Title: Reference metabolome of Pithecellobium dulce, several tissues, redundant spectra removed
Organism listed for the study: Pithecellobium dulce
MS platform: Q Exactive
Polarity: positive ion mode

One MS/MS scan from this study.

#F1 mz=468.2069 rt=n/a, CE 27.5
{"msms": [[55.0186, 22, "C3H3O+"], [57.0343, 15, "C3H5O+"], [70.0659, 12], [72.0814, 19], [81.0704, 13, "C6H9+"], [85.0289, 19, "C4H5O2+"], [93.0702, 33, "C7H9+"], [100.0759, 14], [107.0857, 16, "C8H11+"], [119.0856, 14, "C9H11+"], [121.1011, 19, "C9H13+"], [123.1169, 26, "C9H15+"], [129.0546, 100, "C6H9O3+"], [141.0183, 13, "C6H5O4+"], [239.1176, 13], [257.1378, 45, "C13H21O5+"], [257.1740, 26], [272.1039, 25, "C16H16O4+•"], [298.2853, 14], [305.0862, 46, "C12H17O9+"], [327.1336, 21], [433.1698, 14, "C19H29O11+ (H2O + NH3 lost)"]]}
Assignment: C19H34NO12+; most likely C19H30O12 as [M+NH4]+. No structure assigned. Estimated probability 0.94.
